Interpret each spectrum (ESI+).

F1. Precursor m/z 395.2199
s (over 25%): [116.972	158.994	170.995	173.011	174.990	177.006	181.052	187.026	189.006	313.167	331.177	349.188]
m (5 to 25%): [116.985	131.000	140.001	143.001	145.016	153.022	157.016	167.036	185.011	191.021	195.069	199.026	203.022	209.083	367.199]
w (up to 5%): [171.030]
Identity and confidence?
No confident match or formula. Observed at 8.2 min.

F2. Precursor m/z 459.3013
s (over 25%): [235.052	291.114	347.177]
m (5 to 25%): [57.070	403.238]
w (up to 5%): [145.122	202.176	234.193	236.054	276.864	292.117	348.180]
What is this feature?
Ion C28H44O3P+, likely [M+H]+ of C28H43O3P; structure open. Likely class: Benzene and substituted derivatives. Confidence 0.90. Observed at 9.1 min.
Chance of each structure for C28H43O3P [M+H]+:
- bis(2,4-ditert-butylphenyl) hydrogen phosphite, CC(C)(C)c1ccc(OP(O)Oc2ccc(C(C)(C)C)cc2C(C)(C)C)c(C(C)(C)C)c1, p=0.49
- bis(3,5-ditert-butylphenyl) hydrogen phosphite, CC(C)(C)c1cc(OP(O)Oc2cc(C(C)(C)C)cc(C(C)(C)C)c2)cc(C(C)(C)C)c1, p=0.03
- bis(3,4-ditert-butylphenyl) hydrogen phosphite, CC(C)(C)c1ccc(OP(O)Oc2ccc(C(C)(C)C)c(C(C)(C)C)c2)cc1C(C)(C)C, p=0.03
- none of these, p=0.45
Peak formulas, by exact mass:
- 57.070 C4H9+
- 235.052 C12H12O3P+
- 291.114 C16H20O3P+
- 347.177 C20H28O3P+

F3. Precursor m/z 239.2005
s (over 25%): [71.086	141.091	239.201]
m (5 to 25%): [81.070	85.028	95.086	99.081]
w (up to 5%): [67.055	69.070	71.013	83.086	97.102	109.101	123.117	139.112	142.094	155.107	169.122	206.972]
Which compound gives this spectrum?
The ion is C15H27O2+. Confidence 0.97. Observed at 7.1 min.
Peak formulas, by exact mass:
- 67.055 C5H7+
- 71.086 C5H11+
- 81.070 C6H9+
- 85.028 C4H5O2+
- 95.086 C7H11+
- 99.081 C6H11O+
- 141.091 C8H13O2+ (C7H14 lost)
- 169.122 C10H17O2+ (C5H10 lost)
- 239.201 C15H27O2+ (precursor)

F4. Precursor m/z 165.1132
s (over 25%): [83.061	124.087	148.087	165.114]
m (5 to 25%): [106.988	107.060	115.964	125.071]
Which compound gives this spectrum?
The ion is C8H13N4+. Confidence 1.00. Observed at 9.6 min.
Peak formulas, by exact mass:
- 83.061 C4H7N2+ (C4H6N2 lost)
- 107.060 C6H7N2+ (C2H6N2 lost)
- 124.087 C6H10N3+ (C2H3N lost)
- 148.087 C8H10N3+ (NH3 lost)
- 165.114 C8H13N4+ (precursor)

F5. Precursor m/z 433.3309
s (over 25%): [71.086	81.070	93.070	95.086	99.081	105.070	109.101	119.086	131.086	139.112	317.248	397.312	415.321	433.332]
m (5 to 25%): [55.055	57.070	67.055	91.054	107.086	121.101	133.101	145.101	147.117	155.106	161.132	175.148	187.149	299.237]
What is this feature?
The ion is C27H45O4+. Confidence 0.97. Observed at 7.1 min.
Peak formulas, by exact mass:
- 55.055 C4H7+
- 57.070 C4H9+
- 67.055 C5H7+
- 71.086 C5H11+
- 81.070 C6H9+
- 91.054 C7H7+
- 93.070 C7H9+
- 95.086 C7H11+
- 99.081 C6H11O+
- 105.070 C8H9+
- 107.086 C8H11+
- 109.101 C8H13+
- 119.086 C9H11+
- 121.101 C9H13+
- 131.086 C10H11+
- 133.101 C10H13+
- 139.112 C9H15O+
- 145.101 C11H13+
- 147.117 C11H15+
- 155.106 C9H15O2+
- 161.132 C12H17+
- 175.148 C13H19+
- 187.149 C14H19+
- 299.237 C21H31O+
- 317.248 C21H33O2+
- 415.321 C27H43O3+ (H2O lost)
- 433.332 C27H45O4+ (precursor)

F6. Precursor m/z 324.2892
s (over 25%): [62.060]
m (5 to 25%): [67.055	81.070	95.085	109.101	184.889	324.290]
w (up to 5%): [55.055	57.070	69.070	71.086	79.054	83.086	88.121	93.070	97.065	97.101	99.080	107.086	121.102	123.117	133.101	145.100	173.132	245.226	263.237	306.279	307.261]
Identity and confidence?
Lipid NAE 18:2 (C20H37NO2, [M+H]+); chains and positions are not fixed. Confidence 0.98. Observed at 7.0 min.
Peak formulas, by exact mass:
- 55.055 C4H7+
- 62.060 C2H8NO+
- 67.055 C5H7+
- 81.070 C6H9+
- 93.070 C7H9+
- 95.085 C7H11+
- 109.101 C8H13+
- 306.279 C20H36NO+ (H2O lost)
- 324.290 C20H38NO2+ (precursor)

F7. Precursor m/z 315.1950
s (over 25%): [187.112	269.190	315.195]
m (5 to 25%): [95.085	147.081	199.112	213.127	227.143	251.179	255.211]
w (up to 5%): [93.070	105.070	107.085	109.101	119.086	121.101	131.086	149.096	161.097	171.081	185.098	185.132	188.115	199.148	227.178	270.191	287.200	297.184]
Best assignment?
[M+H]+ of C20H26O3. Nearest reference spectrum 1,4a-dimethyl-9-oxo-7-propan-2-yl-3,4,10,10a-tetrahydro-2H-phenanthrene-1-carboxylic acid, CC1(C(=O)O)CCCC2(C)c3ccc(C(C)C)cc3C(=O)CC12; the fit is partial, so an isomer is as likely. Class: Lipids and lipid-like molecules > Prenol lipids. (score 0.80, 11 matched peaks). Observed at 7.0 min.
Peak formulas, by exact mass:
- 131.086 C10H11+
- 147.081 C10H11O+
- 171.081 C12H11O+
- 187.112 C13H15O+
- 199.112 C14H15O+
- 213.127 C15H17O+
- 227.143 C16H19O+ (C4H8O2 lost)
- 251.179 C19H23+ (CH2O2 + H2O lost)
- 269.190 C19H25O+ (CH2O2 lost)
- 315.195 C20H27O3+ (precursor)

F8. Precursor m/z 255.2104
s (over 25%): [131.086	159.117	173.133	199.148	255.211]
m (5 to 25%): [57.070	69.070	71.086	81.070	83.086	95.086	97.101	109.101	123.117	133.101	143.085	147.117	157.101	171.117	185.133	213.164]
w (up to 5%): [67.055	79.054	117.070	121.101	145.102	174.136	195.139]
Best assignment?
The ion is C19H27+. Confidence 1.00. Observed at 7.2 min.
Peak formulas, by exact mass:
- 57.070 C4H9+
- 67.055 C5H7+
- 69.070 C5H9+
- 71.086 C5H11+
- 79.054 C6H7+
- 81.070 C6H9+
- 83.086 C6H11+
- 95.086 C7H11+
- 97.101 C7H13+
- 109.101 C8H13+
- 117.070 C9H9+
- 121.101 C9H13+
- 123.117 C9H15+
- 131.086 C10H11+
- 133.101 C10H13+
- 143.085 C11H11+
- 145.102 C11H13+
- 147.117 C11H15+
- 157.101 C12H13+ (C7H14 lost)
- 159.117 C12H15+ (C7H12 lost)
- 171.117 C13H15+ (C6H12 lost)
- 173.133 C13H17+ (C6H10 lost)
- 185.133 C14H17+ (C5H10 lost)
- 199.148 C15H19+ (C4H8 lost)
- 213.164 C16H21+ (C3H6 lost)
- 255.211 C19H27+ (precursor)

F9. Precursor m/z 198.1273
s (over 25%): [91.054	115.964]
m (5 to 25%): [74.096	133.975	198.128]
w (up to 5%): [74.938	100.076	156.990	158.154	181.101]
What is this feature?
The ion is C14H16N+. Likely class: Benzene and substituted derivatives. Confidence 0.97. Observed at 9.1 min.
Peak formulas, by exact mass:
- 91.054 C7H7+
- 181.101 C14H13+ (NH3 lost)
- 198.128 C14H16N+ (precursor)

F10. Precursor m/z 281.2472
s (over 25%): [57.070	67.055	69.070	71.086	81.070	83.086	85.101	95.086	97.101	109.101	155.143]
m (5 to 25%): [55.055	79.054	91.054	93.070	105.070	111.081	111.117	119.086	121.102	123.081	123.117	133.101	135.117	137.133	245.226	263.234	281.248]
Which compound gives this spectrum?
The ion is C18H33O2+. Confidence 1.00. Observed at 7.2 min.
Peak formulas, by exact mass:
- 55.055 C4H7+
- 57.070 C4H9+
- 67.055 C5H7+
- 69.070 C5H9+
- 71.086 C5H11+
- 79.054 C6H7+
- 81.070 C6H9+
- 83.086 C6H11+
- 85.101 C6H13+
- 91.054 C7H7+
- 93.070 C7H9+
- 95.086 C7H11+
- 97.101 C7H13+
- 105.070 C8H9+
- 109.101 C8H13+
- 111.081 C7H11O+
- 111.117 C8H15+
- 119.086 C9H11+
- 121.102 C9H13+
- 123.081 C8H11O+
- 123.117 C9H15+
- 133.101 C10H13+
- 135.117 C10H15+
- 137.133 C10H17+
- 155.143 C10H19O+
- 245.226 C18H29+ (2 H2O lost)
- 281.248 C18H33O2+ (precursor)

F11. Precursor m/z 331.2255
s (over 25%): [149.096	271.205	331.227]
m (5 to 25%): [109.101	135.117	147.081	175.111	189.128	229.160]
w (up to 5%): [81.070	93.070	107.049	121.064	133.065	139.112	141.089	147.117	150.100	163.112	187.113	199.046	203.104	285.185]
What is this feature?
Ion C21H31O3+, likely [M+H]+ of C21H30O3; structure open. Confidence 0.98. Observed at 7.3 min.
Chance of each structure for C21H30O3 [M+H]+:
- COC(=O)C1(C)CCCC2(C)Oc3ccc(C(C)C)cc3CCC21, p=0.23
- Totarol-19-Carboxylic Acid, Methyl Ester, COC(=O)C1(C)CCCC2(C)c3ccc(O)c(C(C)C)c3CCC12, p=0.07
- COC(=O)C1(C)CCCC2(C)c3cc(O)c(C(C)C)cc3CCC12, p=0.06
- CCCc1cc2c(cc1O)C1(C)CCCC(C)(C(=O)OC)C1CC2, p=0.06
- none of these, p=0.58
Peak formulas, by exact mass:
- 109.101 C8H13+
- 135.117 C10H15+
- 147.081 C10H11O+
- 147.117 C11H15+
- 149.096 C10H13O+
- 175.111 C12H15O+
- 189.128 C13H17O+
- 271.205 C19H27O+ (C2H4O2 lost)
- 285.185 C19H25O2+ (C2H6O lost)
- 331.227 C21H31O3+ (precursor)

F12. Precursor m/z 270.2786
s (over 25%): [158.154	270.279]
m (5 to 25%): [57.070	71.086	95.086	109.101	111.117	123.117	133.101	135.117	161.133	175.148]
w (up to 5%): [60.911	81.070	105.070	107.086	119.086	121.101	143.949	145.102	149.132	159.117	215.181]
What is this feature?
Ion C17H36NO+, likely [M+H]+ of C17H35NO; structure open. Confidence 0.95. Observed at 7.9 min.
Chance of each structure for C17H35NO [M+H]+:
- N,N-bis(2-ethylhexyl)formamide, CCCCC(CC)CN(C=O)CC(CC)CCCC, p=0.10
- none of these, p=0.90
Peak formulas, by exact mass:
- 57.070 C4H9+
- 71.086 C5H11+
- 81.070 C6H9+
- 95.086 C7H11+
- 107.086 C8H11+
- 109.101 C8H13+
- 111.117 C8H15+
- 121.101 C9H13+
- 123.117 C9H15+
- 135.117 C10H15+
- 158.154 C9H20NO+
- 270.279 C17H36NO+ (precursor)

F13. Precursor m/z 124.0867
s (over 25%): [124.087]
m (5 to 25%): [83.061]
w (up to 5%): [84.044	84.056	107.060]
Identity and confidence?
The ion is C6H10N3+. Confidence 1.00. Observed at 9.5 min.
Peak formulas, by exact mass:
- 83.061 C4H7N2+ (C2H3N lost)
- 84.056 C3H6N3+ (C3H4 lost)
- 107.060 C6H7N2+ (NH3 lost)
- 124.087 C6H10N3+ (precursor)

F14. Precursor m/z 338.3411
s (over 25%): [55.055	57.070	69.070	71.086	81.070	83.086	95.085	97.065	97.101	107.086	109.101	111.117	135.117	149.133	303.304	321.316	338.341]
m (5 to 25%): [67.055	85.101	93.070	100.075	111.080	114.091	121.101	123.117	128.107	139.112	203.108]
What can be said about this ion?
C22H43NO, seen as [M+H]+: FA 22:1 amide. The chain is known only by its carbons and double bonds. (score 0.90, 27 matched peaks). Observed at 7.7 min.
Peak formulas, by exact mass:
- 55.055 C4H7+
- 57.070 C4H9+
- 67.055 C5H7+
- 69.070 C5H9+
- 71.086 C5H11+
- 81.070 C6H9+
- 83.086 C6H11+
- 85.101 C6H13+
- 93.070 C7H9+
- 95.085 C7H11+
- 97.065 C6H9O+
- 97.101 C7H13+
- 100.075 C5H10NO+
- 107.086 C8H11+
- 109.101 C8H13+
- 111.080 C7H11O+
- 111.117 C8H15+
- 114.091 C6H12NO+
- 121.101 C9H13+
- 123.117 C9H15+
- 128.107 C7H14NO+
- 135.117 C10H15+
- 139.112 C9H15O+
- 149.133 C11H17+
- 303.304 C22H39+ (H2O + NH3 lost)
- 338.341 C22H44NO+ (precursor)

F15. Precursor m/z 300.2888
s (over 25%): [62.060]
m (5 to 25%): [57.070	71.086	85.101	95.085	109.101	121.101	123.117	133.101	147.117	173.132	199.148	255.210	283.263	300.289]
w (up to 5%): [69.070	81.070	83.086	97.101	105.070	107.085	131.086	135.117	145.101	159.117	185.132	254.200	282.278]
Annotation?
Lipid: NAE 16:0 (C18H37NO2, [M+H]+). Observed at 7.3 min.
Peak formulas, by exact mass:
- 57.070 C4H9+
- 62.060 C2H8NO+
- 71.086 C5H11+
- 85.101 C6H13+
- 95.085 C7H11+
- 107.085 C8H11+
- 109.101 C8H13+
- 121.101 C9H13+
- 123.117 C9H15+
- 133.101 C10H13+
- 147.117 C11H15+
- 282.278 C18H36NO+ (H2O lost)
- 283.263 C18H35O2+ (NH3 lost)
- 300.289 C18H38NO2+ (precursor)

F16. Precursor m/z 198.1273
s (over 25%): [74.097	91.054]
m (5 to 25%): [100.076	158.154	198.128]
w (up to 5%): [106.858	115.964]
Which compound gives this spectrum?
The ion is C14H16N+. Confidence 1.00. Observed at 9.9 min.
Peak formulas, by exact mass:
- 91.054 C7H7+
- 198.128 C14H16N+ (precursor)

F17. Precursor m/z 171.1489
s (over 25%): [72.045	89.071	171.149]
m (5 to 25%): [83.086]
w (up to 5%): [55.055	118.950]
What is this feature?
Ion C9H19N2O+, likely [M+H]+ of C9H18N2O; structure open. Confidence 0.91. Observed at 9.9 min.
Chance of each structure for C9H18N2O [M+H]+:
- 3-Cyclohexyl-1,1-dimethylurea, CN(C)C(=O)NC1CCCCC1, p=0.28
- none of these, p=0.72
Peak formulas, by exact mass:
- 55.055 C4H7+
- 72.045 C3H6NO+ (C6H13N lost)
- 83.086 C6H11+ (C3H8N2O lost)
- 89.071 C3H9N2O+ (C6H10 lost)
- 171.149 C9H19N2O+ (precursor)

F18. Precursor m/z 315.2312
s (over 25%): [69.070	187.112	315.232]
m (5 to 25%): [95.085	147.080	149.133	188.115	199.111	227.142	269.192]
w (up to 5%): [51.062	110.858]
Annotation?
The ion is C21H31O2+. Confidence 0.99. Observed at 8.3 min.
Peak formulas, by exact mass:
- 69.070 C5H9+
- 95.085 C7H11+
- 147.080 C10H11O+
- 149.133 C11H17+
- 187.112 C13H15O+
- 199.111 C14H15O+
- 227.142 C16H19O+ (C5H12O lost)
- 315.232 C21H31O2+ (precursor)

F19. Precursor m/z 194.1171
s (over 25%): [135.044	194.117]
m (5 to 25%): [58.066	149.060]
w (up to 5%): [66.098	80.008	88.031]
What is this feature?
Ion C11H16NO2+, likely [M+H]+ of C11H15NO2; structure open. Confidence 0.94. Observed at 9.8 min.
Chance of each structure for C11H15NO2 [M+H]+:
- 1,3-Benzodioxolylbutanamine, CCC(N)Cc1ccc2c(c1)OCO2, p=0.09
- 3-[[ethyl(methyl)amino]methyl]benzoic acid, CCN(C)Cc1cccc(C(=O)O)c1, p=0.04
- CNC(C)Cc1cccc(C(=O)O)c1 (in silico), p=0.03
- none of these, p=0.84
Peak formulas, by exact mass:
- 58.066 C3H8N+
- 135.044 C8H7O2+ (C3H9N lost)
- 149.060 C9H9O2+ (C2H7N lost)
- 194.117 C11H16NO2+ (precursor)

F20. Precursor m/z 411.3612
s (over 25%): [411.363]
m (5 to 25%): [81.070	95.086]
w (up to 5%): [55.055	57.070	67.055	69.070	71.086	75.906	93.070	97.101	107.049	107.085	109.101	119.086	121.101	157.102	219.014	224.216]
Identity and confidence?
The ion is C29H47O+. Likely class: Steroids and steroid derivatives. Confidence 1.00. Observed at 7.7 min.
Peak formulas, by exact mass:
- 55.055 C4H7+
- 57.070 C4H9+
- 67.055 C5H7+
- 69.070 C5H9+
- 71.086 C5H11+
- 81.070 C6H9+
- 93.070 C7H9+
- 95.086 C7H11+
- 97.101 C7H13+
- 107.049 C7H7O+
- 107.085 C8H11+
- 109.101 C8H13+
- 119.086 C9H11+
- 121.101 C9H13+
- 157.102 C12H13+
- 411.363 C29H47O+ (precursor)

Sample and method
Mass spectrometer: Q Exactive
Preparation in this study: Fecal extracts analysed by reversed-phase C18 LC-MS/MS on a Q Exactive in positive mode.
Run type: medium control
Title: ONR Primary - Rat - fecal
Keywords: ONR, Stool, metabolomics, sleep, GNPS
